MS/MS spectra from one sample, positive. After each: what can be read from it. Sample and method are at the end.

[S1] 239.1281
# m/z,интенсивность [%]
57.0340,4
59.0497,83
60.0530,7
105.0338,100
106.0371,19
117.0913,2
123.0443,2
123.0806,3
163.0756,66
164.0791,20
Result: C13H19O4+; most likely C13H18O4 as [M+H]+. No structure assigned. Class: Benzene and substituted derivatives. (p = 0.98). RT 242 s.
Structure candidates for C13H18O4 [M+H]+, most likely first: 1-(1-hydroxypropan-2-yloxy)propan-2-yl benzoate, CC(CO)OCC(C)OC(=O)c1ccccc1 (5%); 3-(3-hydroxypropoxy)propyl benzoate, O=C(OCCCOCCCO)c1ccccc1 (4%); 1-(2-hydroxypropoxy)propan-2-yl benzoate, CC(O)COCC(C)OC(=O)c1ccccc1 (3%); something else (88%)
Peak formulas, by exact mass: 163.0756 = C10H11O2+; 105.0338 = C7H5O+; 59.0497 = C3H7O+; 57.0340 = C3H5O+

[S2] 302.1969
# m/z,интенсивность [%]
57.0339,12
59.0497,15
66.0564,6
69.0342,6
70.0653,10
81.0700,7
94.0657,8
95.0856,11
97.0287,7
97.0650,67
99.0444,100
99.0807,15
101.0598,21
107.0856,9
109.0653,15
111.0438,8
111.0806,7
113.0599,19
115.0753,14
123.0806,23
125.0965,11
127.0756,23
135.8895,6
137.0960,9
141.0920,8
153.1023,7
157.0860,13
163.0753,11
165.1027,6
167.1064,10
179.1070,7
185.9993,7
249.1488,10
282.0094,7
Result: C15H28NO5+; most likely C15H24O5 as [M+NH4]+. No structure assigned. (p = 0.96). RT 241 s.
Peak formulas, by exact mass: 249.1488 = C15H21O3+; 167.1064 = C10H15O2+; 163.0753 = C10H11O2+; 157.0860 = C8H13O3+; 141.0920 = C8H13O2+; 137.0960 = C9H13O+; 127.0756 = C7H11O2+; 125.0965 = C8H13O+; 123.0806 = C8H11O+; 115.0753 = C6H11O2+; 113.0599 = C6H9O2+; 111.0806 = C7H11O+; 111.0438 = C6H7O2+; 109.0653 = C7H9O+; 107.0856 = C8H11+; 101.0598 = C5H9O2+; 99.0807 = C6H11O+; 99.0444 = C5H7O2+; 97.0650 = C6H9O+; 97.0287 = C5H5O2+; 95.0856 = C7H11+; 81.0700 = C6H9+; 69.0342 = C4H5O+; 59.0497 = C3H7O+; 57.0339 = C3H5O+

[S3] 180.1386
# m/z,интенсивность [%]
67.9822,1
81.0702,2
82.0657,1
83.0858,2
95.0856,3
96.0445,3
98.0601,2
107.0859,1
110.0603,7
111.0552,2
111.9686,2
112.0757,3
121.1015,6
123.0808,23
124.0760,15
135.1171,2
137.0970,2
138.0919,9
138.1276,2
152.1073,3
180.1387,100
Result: Composition C11H18NO+; not identified further. (p = 1.00). RT 233 s.
Peak formulas, by exact mass: 180.1387 = C11H18NO+ precursor; 152.1073 = C9H14NO+; 138.1276 = C9H16N+; 138.0919 = C8H12NO+; 137.0970 = C9H13O+; 135.1171 = C10H15+; 124.0760 = C7H10NO+; 123.0808 = C8H11O+; 121.1015 = C9H13+; 112.0757 = C6H10NO+; 110.0603 = C6H8NO+; 107.0859 = C8H11+; 98.0601 = C5H8NO+; 96.0445 = C5H6NO+; 95.0856 = C7H11+; 83.0858 = C6H11+; 82.0657 = C5H8N+; 81.0702 = C6H9+

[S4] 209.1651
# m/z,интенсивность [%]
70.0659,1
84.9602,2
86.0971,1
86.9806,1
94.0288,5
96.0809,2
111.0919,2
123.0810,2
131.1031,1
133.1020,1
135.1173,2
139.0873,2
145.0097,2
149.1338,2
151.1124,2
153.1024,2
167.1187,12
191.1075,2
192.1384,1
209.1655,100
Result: C12H21N2O+; most likely C12H20N2O as [M+H]+. No structure assigned. (p = 0.73). RT 238 s.
Structure candidates for C12H20N2O [M+H]+, most likely first: CCCCCCCNC(=O)C1(C#N)CC1 (in silico) (10%); CC(C)C12CN3CN(CC(C)(C3)C1=O)C2 (in silico) (4%); something else (86%)
Peak formulas, by exact mass: 209.1655 = C12H21N2O+ precursor; 192.1384 = C12H18NO+; 167.1187 = C9H15N2O+; 153.1024 = C8H13N2O+; 151.1124 = C10H15O+; 149.1338 = C11H17+; 139.0873 = C7H11N2O+; 135.1173 = C10H15+; 133.1020 = C10H13+; 123.0810 = C8H11O+; 111.0919 = C6H11N2+; 96.0809 = C6H10N+; 94.0288 = C5H4NO+; 86.0971 = C5H12N+; 70.0659 = C4H8N+

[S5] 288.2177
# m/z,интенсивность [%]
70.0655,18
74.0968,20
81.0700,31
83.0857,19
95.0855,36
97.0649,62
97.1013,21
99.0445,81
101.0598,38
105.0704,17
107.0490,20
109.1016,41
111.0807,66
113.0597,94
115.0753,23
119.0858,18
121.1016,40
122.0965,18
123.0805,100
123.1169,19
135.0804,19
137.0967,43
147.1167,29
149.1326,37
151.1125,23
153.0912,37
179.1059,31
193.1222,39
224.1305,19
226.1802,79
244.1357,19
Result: Composition C15H30NO4+; not identified further. (p = 1.00). RT 235 s.
Peak formulas, by exact mass: 226.1802 = C13H24NO2+; 193.1222 = C12H17O2+; 153.0912 = C9H13O2+; 151.1125 = C10H15O+; 149.1326 = C11H17+; 147.1167 = C11H15+; 137.0967 = C9H13O+; 135.0804 = C9H11O+; 123.1169 = C9H15+; 123.0805 = C8H11O+; 121.1016 = C9H13+; 119.0858 = C9H11+; 115.0753 = C6H11O2+; 113.0597 = C6H9O2+; 111.0807 = C7H11O+; 109.1016 = C8H13+; 107.0490 = C7H7O+; 105.0704 = C8H9+; 101.0598 = C5H9O2+; 99.0445 = C5H7O2+; 97.1013 = C7H13+; 97.0649 = C6H9O+; 95.0855 = C7H11+; 83.0857 = C6H11+; 81.0700 = C6H9+

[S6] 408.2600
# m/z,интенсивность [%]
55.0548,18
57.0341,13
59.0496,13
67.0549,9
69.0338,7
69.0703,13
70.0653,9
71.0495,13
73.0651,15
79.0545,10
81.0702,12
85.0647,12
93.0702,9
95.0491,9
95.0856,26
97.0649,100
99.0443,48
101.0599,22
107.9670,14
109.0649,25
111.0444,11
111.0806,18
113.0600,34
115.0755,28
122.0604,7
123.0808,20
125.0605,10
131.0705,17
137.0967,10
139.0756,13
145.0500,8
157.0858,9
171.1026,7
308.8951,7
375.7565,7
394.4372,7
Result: C19H38NO8+; most likely C19H34O8 as [M+NH4]+. No structure assigned. (p = 0.94). RT 239 s.
Peak formulas, by exact mass: 171.1026 = C9H15O3+; 157.0858 = C8H13O3+; 145.0500 = C6H9O4+; 139.0756 = C8H11O2+; 137.0967 = C9H13O+; 131.0705 = C6H11O3+; 125.0605 = C7H9O2+; 123.0808 = C8H11O+; 115.0755 = C6H11O2+; 113.0600 = C6H9O2+; 111.0806 = C7H11O+; 111.0444 = C6H7O2+; 109.0649 = C7H9O+; 101.0599 = C5H9O2+; 99.0443 = C5H7O2+; 97.0649 = C6H9O+; 95.0856 = C7H11+; 95.0491 = C6H7O+; 93.0702 = C7H9+; 85.0647 = C5H9O+; 81.0702 = C6H9+; 79.0545 = C6H7+; 73.0651 = C4H9O+; 71.0495 = C4H7O+; 69.0703 = C5H9+; 69.0338 = C4H5O+; 67.0549 = C5H7+; 59.0496 = C3H7O+; 57.0341 = C3H5O+; 55.0548 = C4H7+

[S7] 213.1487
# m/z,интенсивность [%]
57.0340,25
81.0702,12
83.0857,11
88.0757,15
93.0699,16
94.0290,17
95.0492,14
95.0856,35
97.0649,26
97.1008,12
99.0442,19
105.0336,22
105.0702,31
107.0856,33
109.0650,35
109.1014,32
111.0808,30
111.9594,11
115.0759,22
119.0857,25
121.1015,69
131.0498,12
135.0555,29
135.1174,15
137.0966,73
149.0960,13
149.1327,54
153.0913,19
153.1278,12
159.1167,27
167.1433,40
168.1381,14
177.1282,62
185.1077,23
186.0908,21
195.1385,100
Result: Composition C12H21O3+; not identified further. (p = 1.00). RT 229 s.
Peak formulas, by exact mass: 195.1385 = C12H19O2+; 177.1282 = C12H17O+; 167.1433 = C11H19O+; 159.1167 = C12H15+; 153.1278 = C10H17O+; 153.0913 = C9H13O2+; 149.1327 = C11H17+; 149.0960 = C10H13O+; 137.0966 = C9H13O+; 135.1174 = C10H15+; 121.1015 = C9H13+; 119.0857 = C9H11+; 115.0759 = C6H11O2+; 111.0808 = C7H11O+; 109.1014 = C8H13+; 109.0650 = C7H9O+; 107.0856 = C8H11+; 105.0702 = C8H9+; 105.0336 = C7H5O+; 99.0442 = C5H7O2+; 97.1008 = C7H13+; 97.0649 = C6H9O+; 95.0856 = C7H11+; 95.0492 = C6H7O+; 93.0699 = C7H9+; 83.0857 = C6H11+; 81.0702 = C6H9+; 57.0340 = C3H5O+

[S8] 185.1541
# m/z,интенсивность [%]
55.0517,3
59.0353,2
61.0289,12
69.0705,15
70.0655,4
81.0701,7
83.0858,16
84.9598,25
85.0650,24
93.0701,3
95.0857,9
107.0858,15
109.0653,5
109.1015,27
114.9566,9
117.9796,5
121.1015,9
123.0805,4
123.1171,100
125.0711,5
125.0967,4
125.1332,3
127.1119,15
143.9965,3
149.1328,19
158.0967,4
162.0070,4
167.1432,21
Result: C11H21O2+; most likely C11H20O2 as [M+H]+. No structure assigned. (p = 0.95). RT 232 s.
Structure candidates for C11H20O2 [M+H]+, most likely first: undecane-2,9-dione, CCC(=O)CCCCCCC(C)=O (10%); CCC(=O)C1(C)CC(O)CC1(C)C (4%); something else (86%)
Peak formulas, by exact mass: 167.1432 = C11H19O+; 149.1328 = C11H17+; 127.1119 = C8H15O+; 125.0967 = C8H13O+; 123.1171 = C9H15+; 123.0805 = C8H11O+; 121.1015 = C9H13+; 109.1015 = C8H13+; 107.0858 = C8H11+; 95.0857 = C7H11+; 85.0650 = C5H9O+; 83.0858 = C6H11+; 81.0701 = C6H9+; 69.0705 = C5H9+; 61.0289 = C2H5O2+

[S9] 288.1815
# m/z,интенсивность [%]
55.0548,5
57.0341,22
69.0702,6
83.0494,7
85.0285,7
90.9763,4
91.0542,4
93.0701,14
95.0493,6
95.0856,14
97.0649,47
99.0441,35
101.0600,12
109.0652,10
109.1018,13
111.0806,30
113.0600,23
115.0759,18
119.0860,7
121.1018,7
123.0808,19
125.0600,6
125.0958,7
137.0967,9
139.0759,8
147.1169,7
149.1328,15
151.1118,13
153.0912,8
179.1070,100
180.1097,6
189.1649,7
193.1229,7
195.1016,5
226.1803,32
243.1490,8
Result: Composition C14H26NO5+; not identified further. (p = 1.00). RT 238 s.
Peak formulas, by exact mass: 226.1803 = C13H24NO2+; 195.1016 = C11H15O3+; 193.1229 = C12H17O2+; 179.1070 = C11H15O2+; 153.0912 = C9H13O2+; 151.1118 = C10H15O+; 149.1328 = C11H17+; 147.1169 = C11H15+; 139.0759 = C8H11O2+; 137.0967 = C9H13O+; 125.0958 = C8H13O+; 125.0600 = C7H9O2+; 123.0808 = C8H11O+; 121.1018 = C9H13+; 119.0860 = C9H11+; 115.0759 = C6H11O2+; 113.0600 = C6H9O2+; 111.0806 = C7H11O+; 109.1018 = C8H13+; 109.0652 = C7H9O+; 101.0600 = C5H9O2+; 99.0441 = C5H7O2+; 97.0649 = C6H9O+; 95.0856 = C7H11+; 95.0493 = C6H7O+; 93.0701 = C7H9+; 91.0542 = C7H7+; 85.0285 = C4H5O2+; 83.0494 = C5H7O+; 69.0702 = C5H9+; 57.0341 = C3H5O+; 55.0548 = C4H7+

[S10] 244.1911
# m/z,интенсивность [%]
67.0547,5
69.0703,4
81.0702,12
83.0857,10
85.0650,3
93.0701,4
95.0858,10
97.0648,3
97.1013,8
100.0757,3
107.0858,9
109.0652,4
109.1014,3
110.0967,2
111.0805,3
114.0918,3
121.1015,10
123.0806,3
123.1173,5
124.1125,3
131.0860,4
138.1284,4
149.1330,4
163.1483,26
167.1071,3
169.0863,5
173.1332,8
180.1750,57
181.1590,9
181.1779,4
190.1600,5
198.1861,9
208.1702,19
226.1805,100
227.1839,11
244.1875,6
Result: C13H26NO3+; most likely C13H25NO3 as [M+H]+. No structure assigned. Class: Fatty Acyls. (p = 0.98). RT 236 s.
Structure candidates for C13H25NO3 [M+H]+, most likely first: 13-amino-13-oxotridecanoic acid, NC(=O)CCCCCCCCCCCC(=O)O (in silico) (21%); something else (79%)
Peak formulas, by exact mass: 226.1805 = C13H24NO2+; 208.1702 = C13H22NO+; 198.1861 = C12H24NO+; 190.1600 = C13H20N+; 181.1590 = C12H21O+; 180.1750 = C12H22N+; 173.1332 = C13H17+; 163.1483 = C12H19+; 131.0860 = C10H11+; 123.1173 = C9H15+; 121.1015 = C9H13+; 107.0858 = C8H11+; 97.1013 = C7H13+; 95.0858 = C7H11+; 83.0857 = C6H11+; 81.0702 = C6H9+; 67.0547 = C5H7+

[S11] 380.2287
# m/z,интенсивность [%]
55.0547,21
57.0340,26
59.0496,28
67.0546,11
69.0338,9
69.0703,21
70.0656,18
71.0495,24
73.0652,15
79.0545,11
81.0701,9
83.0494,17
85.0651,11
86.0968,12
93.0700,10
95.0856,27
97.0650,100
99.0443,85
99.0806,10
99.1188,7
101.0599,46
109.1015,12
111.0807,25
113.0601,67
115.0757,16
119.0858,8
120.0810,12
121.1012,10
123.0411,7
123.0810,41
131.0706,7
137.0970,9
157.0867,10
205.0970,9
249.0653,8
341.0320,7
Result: C17H34NO8+; most likely C17H30O8 as [M+NH4]+. No structure assigned. (p = 0.95). RT 240 s.
Peak formulas, by exact mass: 157.0867 = C8H13O3+; 137.0970 = C9H13O+; 131.0706 = C6H11O3+; 123.0810 = C8H11O+; 121.1012 = C9H13+; 119.0858 = C9H11+; 115.0757 = C6H11O2+; 113.0601 = C6H9O2+; 111.0807 = C7H11O+; 109.1015 = C8H13+; 101.0599 = C5H9O2+; 99.0806 = C6H11O+; 99.0443 = C5H7O2+; 97.0650 = C6H9O+; 95.0856 = C7H11+; 93.0700 = C7H9+; 85.0651 = C5H9O+; 83.0494 = C5H7O+; 81.0701 = C6H9+; 79.0545 = C6H7+; 73.0652 = C4H9O+; 71.0495 = C4H7O+; 69.0703 = C5H9+; 69.0338 = C4H5O+; 67.0546 = C5H7+; 59.0496 = C3H7O+; 57.0340 = C3H5O+; 55.0547 = C4H7+

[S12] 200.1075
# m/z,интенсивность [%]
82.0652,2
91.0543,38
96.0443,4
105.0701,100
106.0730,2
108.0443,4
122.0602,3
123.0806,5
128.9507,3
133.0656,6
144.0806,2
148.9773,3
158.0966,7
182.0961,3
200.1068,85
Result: Composition C13H14NO+; not identified further. (p = 1.00). RT 243 s.
Peak formulas, by exact mass: 200.1068 = C13H14NO+ precursor; 158.0966 = C11H12N+; 133.0656 = C9H9O+; 123.0806 = C8H11O+; 105.0701 = C8H9+; 91.0543 = C7H7+

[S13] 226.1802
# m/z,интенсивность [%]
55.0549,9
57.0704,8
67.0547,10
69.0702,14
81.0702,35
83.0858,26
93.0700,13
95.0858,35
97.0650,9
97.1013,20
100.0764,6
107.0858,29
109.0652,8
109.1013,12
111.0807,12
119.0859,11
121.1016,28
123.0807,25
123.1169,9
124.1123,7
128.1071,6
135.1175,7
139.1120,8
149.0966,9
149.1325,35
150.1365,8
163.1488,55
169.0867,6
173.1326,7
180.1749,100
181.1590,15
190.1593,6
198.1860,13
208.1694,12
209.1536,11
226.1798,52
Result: Composition C13H24NO2+; not identified further. (p = 1.00). RT 236 s.
Peak formulas, by exact mass: 226.1798 = C13H24NO2+ precursor; 209.1536 = C13H21O2+; 208.1694 = C13H22NO+; 198.1860 = C12H24NO+; 190.1593 = C13H20N+; 181.1590 = C12H21O+; 180.1749 = C12H22N+; 173.1326 = C13H17+; 163.1488 = C12H19+; 149.1325 = C11H17+; 149.0966 = C10H13O+; 139.1120 = C9H15O+; 135.1175 = C10H15+; 128.1071 = C7H14NO+; 124.1123 = C8H14N+; 123.1169 = C9H15+; 123.0807 = C8H11O+; 121.1016 = C9H13+; 119.0859 = C9H11+; 111.0807 = C7H11O+; 109.1013 = C8H13+; 109.0652 = C7H9O+; 107.0858 = C8H11+; 100.0764 = C5H10NO+; 97.1013 = C7H13+; 97.0650 = C6H9O+; 95.0858 = C7H11+; 93.0700 = C7H9+; 83.0858 = C6H11+; 81.0702 = C6H9+; 69.0702 = C5H9+; 67.0547 = C5H7+; 57.0704 = C4H9+; 55.0549 = C4H7+

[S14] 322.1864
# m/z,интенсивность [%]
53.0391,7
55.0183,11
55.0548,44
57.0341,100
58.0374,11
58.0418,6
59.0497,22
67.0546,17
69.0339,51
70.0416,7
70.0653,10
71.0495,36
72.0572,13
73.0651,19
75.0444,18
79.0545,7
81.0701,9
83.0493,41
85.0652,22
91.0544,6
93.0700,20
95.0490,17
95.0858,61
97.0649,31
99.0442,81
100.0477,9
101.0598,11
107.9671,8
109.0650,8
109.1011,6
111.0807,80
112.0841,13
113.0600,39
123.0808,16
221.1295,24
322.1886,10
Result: C14H28NO7+; most likely C14H24O7 as [M+NH4]+. No structure assigned. (p = 0.96). RT 235 s.
Structure candidates for C14H24O7 [M+NH4]+, most likely first: OCC(COCC1CO1)(COCC1CO1)COCC1CO1 (7%); 1,2,4-tris(oxiran-2-ylmethoxy)pentan-3-ol, CC(OCC1CO1)C(O)C(COCC1CO1)OCC1CO1 (3%); something else (90%)
Peak formulas, by exact mass: 322.1886 = C14H28NO7+ precursor; 123.0808 = C8H11O+; 113.0600 = C6H9O2+; 111.0807 = C7H11O+; 109.1011 = C8H13+; 109.0650 = C7H9O+; 101.0598 = C5H9O2+; 99.0442 = C5H7O2+; 97.0649 = C6H9O+; 95.0858 = C7H11+; 95.0490 = C6H7O+; 93.0700 = C7H9+; 91.0544 = C7H7+; 85.0652 = C5H9O+; 83.0493 = C5H7O+; 81.0701 = C6H9+; 79.0545 = C6H7+; 75.0444 = C3H7O2+; 73.0651 = C4H9O+; 71.0495 = C4H7O+; 69.0339 = C4H5O+; 67.0546 = C5H7+; 59.0497 = C3H7O+; 57.0341 = C3H5O+; 55.0548 = C4H7+; 55.0183 = C3H3O+; 53.0391 = C4H5+

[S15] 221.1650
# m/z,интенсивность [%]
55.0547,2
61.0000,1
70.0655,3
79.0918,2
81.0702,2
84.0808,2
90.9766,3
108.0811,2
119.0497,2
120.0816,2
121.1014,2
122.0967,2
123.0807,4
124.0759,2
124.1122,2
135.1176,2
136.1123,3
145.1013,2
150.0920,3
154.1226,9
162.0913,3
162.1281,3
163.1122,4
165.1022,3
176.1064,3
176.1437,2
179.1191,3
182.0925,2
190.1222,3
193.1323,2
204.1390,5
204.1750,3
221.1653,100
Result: Tentative composition C13H21N2O+. (p = 0.59). RT 231 s.
Peak formulas, by exact mass: 221.1653 = C13H21N2O+ precursor; 204.1390 = C13H18NO+; 190.1222 = C12H16NO+; 179.1191 = C10H15N2O+; 176.1437 = C12H18N+; 165.1022 = C9H13N2O+; 163.1122 = C11H15O+; 162.1281 = C11H16N+; 162.0913 = C10H12NO+; 154.1226 = C9H16NO+; 150.0920 = C9H12NO+; 145.1013 = C11H13+; 136.1123 = C9H14N+; 135.1176 = C10H15+; 124.1122 = C8H14N+; 124.0759 = C7H10NO+; 123.0807 = C8H11O+; 122.0967 = C8H12N+; 121.1014 = C9H13+; 120.0816 = C8H10N+; 119.0497 = C8H7O+; 108.0811 = C7H10N+; 84.0808 = C5H10N+; 81.0702 = C6H9+; 70.0655 = C4H8N+; 55.0547 = C4H7+

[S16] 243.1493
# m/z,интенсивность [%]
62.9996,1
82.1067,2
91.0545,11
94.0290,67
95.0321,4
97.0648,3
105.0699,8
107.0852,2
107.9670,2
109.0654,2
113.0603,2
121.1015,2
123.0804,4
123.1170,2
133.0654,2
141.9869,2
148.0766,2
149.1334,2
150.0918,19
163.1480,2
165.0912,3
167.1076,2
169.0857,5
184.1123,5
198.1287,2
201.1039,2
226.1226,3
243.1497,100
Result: C15H19N2O+; most likely C15H18N2O as [M+H]+. No structure assigned. (p = 0.86). RT 243 s.
Peak formulas, by exact mass: 243.1497 = C15H19N2O+ precursor; 226.1226 = C15H16NO+; 184.1123 = C13H14N+; 150.0918 = C9H12NO+; 123.0804 = C8H11O+; 105.0699 = C8H9+; 97.0648 = C6H9O+; 94.0290 = C5H4NO+; 91.0545 = C7H7+

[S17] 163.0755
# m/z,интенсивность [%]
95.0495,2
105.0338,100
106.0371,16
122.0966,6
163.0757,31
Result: Composition C10H11O2+; not identified further. Possibly formed in the source. (p = 1.00). RT 242 s.
Peak formulas, by exact mass: 163.0757 = C10H11O2+ precursor; 105.0338 = C7H5O+

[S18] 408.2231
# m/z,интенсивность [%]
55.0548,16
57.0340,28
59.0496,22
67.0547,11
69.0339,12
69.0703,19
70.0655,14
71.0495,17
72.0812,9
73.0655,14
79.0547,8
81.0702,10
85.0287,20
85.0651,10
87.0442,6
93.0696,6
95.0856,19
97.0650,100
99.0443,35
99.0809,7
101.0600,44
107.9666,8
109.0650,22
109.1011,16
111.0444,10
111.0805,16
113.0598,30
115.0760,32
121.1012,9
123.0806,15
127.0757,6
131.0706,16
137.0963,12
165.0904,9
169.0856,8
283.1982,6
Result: C18H34NO9+; most likely C18H30O9 as [M+NH4]+. No structure assigned. (p = 0.97). RT 231 s.
Peak formulas, by exact mass: 169.0856 = C9H13O3+; 165.0904 = C10H13O2+; 137.0963 = C9H13O+; 131.0706 = C6H11O3+; 127.0757 = C7H11O2+; 123.0806 = C8H11O+; 121.1012 = C9H13+; 115.0760 = C6H11O2+; 113.0598 = C6H9O2+; 111.0805 = C7H11O+; 111.0444 = C6H7O2+; 109.1011 = C8H13+; 109.0650 = C7H9O+; 101.0600 = C5H9O2+; 99.0809 = C6H11O+; 99.0443 = C5H7O2+; 97.0650 = C6H9O+; 95.0856 = C7H11+; 93.0696 = C7H9+; 87.0442 = C4H7O2+; 85.0651 = C5H9O+; 85.0287 = C4H5O2+; 81.0702 = C6H9+; 79.0547 = C6H7+; 73.0655 = C4H9O+; 71.0495 = C4H7O+; 69.0703 = C5H9+; 69.0339 = C4H5O+; 67.0547 = C5H7+; 59.0496 = C3H7O+; 57.0340 = C3H5O+; 55.0548 = C4H7+

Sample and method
Sample origin: Homo sapiens
Acquired on: Q Exactive
Study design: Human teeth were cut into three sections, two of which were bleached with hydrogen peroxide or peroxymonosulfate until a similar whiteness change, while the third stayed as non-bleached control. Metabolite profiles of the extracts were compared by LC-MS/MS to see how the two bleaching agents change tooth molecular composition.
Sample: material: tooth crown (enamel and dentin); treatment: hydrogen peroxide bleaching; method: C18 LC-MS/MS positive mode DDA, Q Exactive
Title: phase 3 300 human teeth samples
